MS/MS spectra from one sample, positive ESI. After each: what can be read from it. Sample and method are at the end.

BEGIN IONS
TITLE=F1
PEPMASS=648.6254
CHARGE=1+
252.266 24
253.276 13
262.253 18 C18H32N+
264.269 100 C18H34N+
265.273 34
266.269 14
282.281 32 C18H36NO+
369.360 15
630.613 21
644.571 13
END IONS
ceramide; Cer 18:1;O2/24:1; C42H81NO3; [M+H]+. It comes off at 10.6 min.

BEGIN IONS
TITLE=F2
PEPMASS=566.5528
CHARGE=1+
95.088 9
252.268 15 C17H34N+
264.268 100 C18H34N+
265.272 9
282.280 53 C18H36NO+
283.280 10
292.298 7 C20H38N+
299.302 16
310.308 38 C20H40NO+
311.312 16
END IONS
Lipid: Cer 18:1;O2/18:0 (C36H71NO3, [M+H]+). It comes off at 11.0 min.

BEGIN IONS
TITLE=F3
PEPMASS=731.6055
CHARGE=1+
104.115 11
117.090 10 C6H13O2+
123.118 13 C9H15+
166.100 10
184.072 100 C5H15NO4P+
241.119 12
293.217 11
330.299 11 C19H40NO3+
437.195 13
501.261 11
END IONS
sphingomyelin; SM 36:1;O2; C41H83N2O6P; [M+H]+. It comes off at 7.2 min.

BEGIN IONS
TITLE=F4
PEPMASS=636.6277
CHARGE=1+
250.253 8 C17H32N+
252.267 18 C17H34N+
264.269 100 C18H34N+
265.271 24
266.283 8 C18H36N+
278.279 10
282.280 23 C18H36NO+
283.280 11
355.373 7
634.596 8
END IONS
Level 3: Cer 18:1;O2/23:0 | C41H81NO3 | [M+H]+. Double-bond positions are not determined. It comes off at 11.0 min.

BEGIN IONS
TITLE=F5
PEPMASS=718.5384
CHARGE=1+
111.082 15
111.116 14 C8H15+
184.073 24 C5H15NO4P+
202.116 15
575.504 37 C37H67O4+
576.509 23 C33H71NO4P+
577.351 13
577.448 15
577.518 100 C37H69O4+
578.522 45
END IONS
Ion formula C39H77NO8P+; adduct and structure open. It comes off at 7.8 min.

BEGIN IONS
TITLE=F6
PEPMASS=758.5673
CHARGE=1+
117.092 7
125.002 11
125.135 8
146.978 7
183.884 7
184.074 100
208.037 6 C6H11NO5P+
281.052 12
756.447 7
756.541 10
END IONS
Lipid PC 34:2 (C42H80NO8P, [M+H]+); chains and positions are not fixed. It comes off at 11.8 min.

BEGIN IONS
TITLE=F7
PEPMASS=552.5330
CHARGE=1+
95.089 15
250.255 24 C17H32N+
264.266 100
265.247 16
265.271 28
265.334 15
279.333 18
282.282 24
434.315 16
550.629 18
END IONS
Fragments are those of a ceramide. Mass fits Cer 18:1;O2/17:0, C35H69NO3, as [M+H]+. It comes off at 9.4 min.

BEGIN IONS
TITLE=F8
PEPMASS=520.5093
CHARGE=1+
82.065 12 C5H8N+
257.262 12
264.267 100 C18H34N+
265.275 20
266.267 20
282.238 15
282.282 57
283.291 14
514.733 13
517.334 16
END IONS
[M+H-H2O]+ of Cer 18:1;O2/16:0, C34H67NO3 (rule-based lipid annotation). Double-bond positions are not determined. It comes off at 12.5 min.

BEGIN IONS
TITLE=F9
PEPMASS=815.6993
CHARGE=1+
125.006 11
184.074 100 C5H15NO4P+
185.074 11
264.276 12
381.228 14
445.279 13
461.190 13
533.720 12
622.150 11
795.246 15
END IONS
Lipid: SM 42:1;O2 (C47H95N2O6P, [M+H]+). Only the total of carbons and double bonds is known. It comes off at 7.0 min.

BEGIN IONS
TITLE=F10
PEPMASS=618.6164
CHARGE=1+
172.109 19
264.270 52 C18H34N+
282.278 31 C18H36NO+
413.987 22
475.993 24
477.995 28
540.001 100
559.517 30
615.579 23
616.574 25
END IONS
Head-group and chain ions give ceramide: Cer 18:1;O2/23:0, C41H81NO3, [M+H-H2O]+. Double-bond positions are not determined. It comes off at 10.6 min.

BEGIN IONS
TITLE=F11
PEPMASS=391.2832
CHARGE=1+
97.102 10 C7H13+
109.067 10
121.029 17 C7H5O2+
149.024 100 C8H5O3+
150.030 16
184.070 9
265.265 9
320.310 9
389.245 14
391.280 9
END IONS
C24H39O4+; most likely C24H38O4 as [M+H]+. No structure assigned. It comes off at 9.8 min.
Possible structures for C24H38O4 [M+H]+ (probability): 2-hexadecoxycarbonylbenzoic acid, CCCCCCCCCCCCCCCCOC(=O)c1ccccc1C(=O)O (0.06) | Dioctyl Phthalate, CCCCCCCCOC(=O)c1ccccc1C(=O)OCCCCCCCC (0.05) | 2-O-octan-3-yl 1-O-octyl benzene-1,2-dicarboxylate, CCCCCCCCOC(=O)c1ccccc1C(=O)OC(CC)CCCCC (0.03) | not listed (0.86)

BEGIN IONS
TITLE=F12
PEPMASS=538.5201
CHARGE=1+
113.081 7
124.960 6
252.269 14 C17H34N+
253.275 8
256.259 12
264.270 100 C18H34N+
265.273 28
282.279 43 C18H36NO+
283.282 9
299.304 12
END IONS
Head-group and chain ions give ceramide: Cer 18:1;O2/16:0, C34H67NO3, [M+H]+. It comes off at 12.5 min.

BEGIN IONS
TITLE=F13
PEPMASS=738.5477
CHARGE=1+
86.099 6
157.122 5 C9H17O2+
164.008 9
184.074 40 C5H15NO4P+
185.072 7
186.078 7
484.325 6
735.447 6
736.452 9
738.549 100 C42H77NO7P+ precursor
END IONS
Lipid: PC O-34:5 (C42H76NO7P, [M+H]+). It comes off at 10.7 min.

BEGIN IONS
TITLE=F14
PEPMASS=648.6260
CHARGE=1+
252.266 30
262.253 13 C18H32N+
264.268 100 C18H34N+
265.269 13
266.276 10
282.277 35
466.305 9
631.644 8
646.628 10
648.632 16 C42H82NO3+ precursor
END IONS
Head-group and chain ions give ceramide: Cer 18:1;O2/24:1, C42H81NO3, [M+H]+. It comes off at 9.9 min.

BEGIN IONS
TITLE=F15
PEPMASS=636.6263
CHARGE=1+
151.110 10 C10H15O+
165.104 12
252.267 13 C17H34N+
264.268 100 C18H34N+
265.273 17
266.284 14 C18H36N+
282.279 13 C18H36NO+
420.131 11
422.408 10
623.390 11
END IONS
ceramide; Cer 18:1;O2/23:0; C41H81NO3; [M+H]+. It comes off at 10.3 min.

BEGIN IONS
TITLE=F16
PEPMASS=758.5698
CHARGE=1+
85.031 11
104.107 11 C5H14NO+
129.111 12
164.013 9
168.069 8
184.073 100 C5H15NO4P+
195.004 9 C5H8O6P+
287.263 9
428.234 9
661.609 10
END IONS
Fragments are those of a phosphatidylcholine. Mass fits PC 34:2, C42H80NO8P, as [M+H]+. Sum composition; the individual chains are not resolved. It comes off at 7.6 min.

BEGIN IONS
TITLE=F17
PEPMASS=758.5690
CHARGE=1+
184.074 100 C5H15NO4P+
186.152 9
216.921 9
219.128 9
565.473 8 C35H66O3P+
576.488 8
697.566 8
756.553 9
756.976 12
758.563 14 C42H81NO8P+ precursor
END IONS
PC 34:2, C42H80NO8P, [M+H]+; phosphatidylcholine by its class-specific fragments. It comes off at 12.4 min.

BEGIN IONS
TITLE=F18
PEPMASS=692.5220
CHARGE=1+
109.100 21 C8H13+
113.138 11
138.133 14
155.187 12
184.073 32 C5H15NO4P+
239.237 53 C16H31O+
551.502 100 C35H67O4+
552.503 42
553.507 12
689.430 11
END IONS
Ion formula C37H75NO8P+; adduct and structure open. It comes off at 9.2 min.

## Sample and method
Organism listed for the study: Homo sapiens
Acquired on: maXis
Preparation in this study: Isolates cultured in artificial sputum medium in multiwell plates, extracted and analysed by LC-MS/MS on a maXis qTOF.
Material: culture
Medium: artificial sputum medium
Title: CF Strains ASM Media
